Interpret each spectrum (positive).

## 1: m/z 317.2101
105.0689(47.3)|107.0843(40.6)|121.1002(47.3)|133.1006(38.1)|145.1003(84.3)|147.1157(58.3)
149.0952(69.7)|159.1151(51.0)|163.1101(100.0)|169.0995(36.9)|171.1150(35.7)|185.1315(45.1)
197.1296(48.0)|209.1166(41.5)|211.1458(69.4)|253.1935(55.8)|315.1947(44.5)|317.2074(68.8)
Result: Ion formula C20H29O3+; adduct and structure open. Class: Prenol lipids. Observed at 258 s.
Annotated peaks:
317.2074: C20H29O3+ (precursor)
253.1935: C19H25+
209.1166: C12H17O3+
185.1315: C14H17+
171.1150: C13H15+
169.0995: C13H13+
163.1101: C11H15O+
159.1151: C12H15+
149.0952: C10H13O+
147.1157: C11H15+
107.0843: C8H11+
105.0689: C8H9+

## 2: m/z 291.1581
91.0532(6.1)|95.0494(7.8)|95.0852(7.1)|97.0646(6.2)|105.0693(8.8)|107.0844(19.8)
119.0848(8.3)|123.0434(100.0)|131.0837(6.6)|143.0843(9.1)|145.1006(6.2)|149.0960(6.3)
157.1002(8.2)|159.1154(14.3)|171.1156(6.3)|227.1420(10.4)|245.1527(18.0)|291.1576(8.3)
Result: Ion formula C17H23O4+; adduct and structure open. Observed at 259 s.
Annotated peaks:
291.1576: C17H23O4+ (precursor)
245.1527: C16H21O2+
227.1420: C16H19O+
171.1156: C13H15+
159.1154: C12H15+
157.1002: C12H13+
149.0960: C10H13O+
143.0843: C11H11+
119.0848: C9H11+
107.0844: C8H11+
105.0693: C8H9+
97.0646: C6H9O+
95.0852: C7H11+
95.0494: C6H7O+
91.0532: C7H7+

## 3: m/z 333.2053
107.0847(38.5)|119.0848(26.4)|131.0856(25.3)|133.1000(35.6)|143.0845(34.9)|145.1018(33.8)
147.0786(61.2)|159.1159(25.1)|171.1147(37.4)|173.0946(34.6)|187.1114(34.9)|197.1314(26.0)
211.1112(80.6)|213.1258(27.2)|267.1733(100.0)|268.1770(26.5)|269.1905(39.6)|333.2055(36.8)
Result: Likely formula C20H28O4 ([M+H]+, ion C20H29O4+). Observed at 261 s.
Annotated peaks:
333.2055: C20H29O4+ (precursor)
267.1733: C19H23O+
213.1258: C15H17O+
197.1314: C15H17+
187.1114: C13H15O+
173.0946: C12H13O+
159.1159: C12H15+
147.0786: C10H11O+
143.0845: C11H11+
131.0856: C10H11+
119.0848: C9H11+
107.0847: C8H11+

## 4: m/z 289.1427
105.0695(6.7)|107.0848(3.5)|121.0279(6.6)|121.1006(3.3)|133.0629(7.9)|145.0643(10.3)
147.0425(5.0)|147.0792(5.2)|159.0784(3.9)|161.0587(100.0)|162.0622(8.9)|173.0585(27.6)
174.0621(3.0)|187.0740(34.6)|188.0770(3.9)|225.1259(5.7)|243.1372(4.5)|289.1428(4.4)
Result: Ion formula C17H21O4+; adduct and structure open. Class: Prenol lipids. Observed at 262 s.
Annotated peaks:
289.1428: C17H21O4+ (precursor)
243.1372: C16H19O2+
225.1259: C16H17O+
187.0740: C12H11O2+
173.0585: C11H9O2+
161.0587: C10H9O2+
147.0792: C10H11O+
147.0425: C9H7O2+
145.0643: C10H9O+
121.0279: C7H5O2+
105.0695: C8H9+

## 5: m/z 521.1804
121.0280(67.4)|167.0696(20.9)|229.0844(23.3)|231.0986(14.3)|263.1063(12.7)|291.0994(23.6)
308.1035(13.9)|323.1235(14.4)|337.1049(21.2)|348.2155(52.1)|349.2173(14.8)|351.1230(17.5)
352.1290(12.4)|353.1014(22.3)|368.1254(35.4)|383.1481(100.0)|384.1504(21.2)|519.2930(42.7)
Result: Ion formula C29H29O9+; adduct and structure open. Observed at 263 s.
Annotated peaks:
383.1481: C22H23O6+
352.1290: C21H20O5+•
337.1049: C20H17O5+
308.1035: C19H16O4+•
291.0994: C19H15O3+
229.0844: C14H13O3+
167.0696: C9H11O3+
121.0280: C7H5O2+

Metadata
Species: Mus musculus
Acquired on: maXis
Preparation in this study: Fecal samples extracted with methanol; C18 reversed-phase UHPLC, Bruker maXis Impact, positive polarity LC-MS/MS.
Sample metadata: method: C18 RP-UHPLC, positive mode, maXis Impact; extract: methanol; material: feces
Title: SEED Mouse Fecal
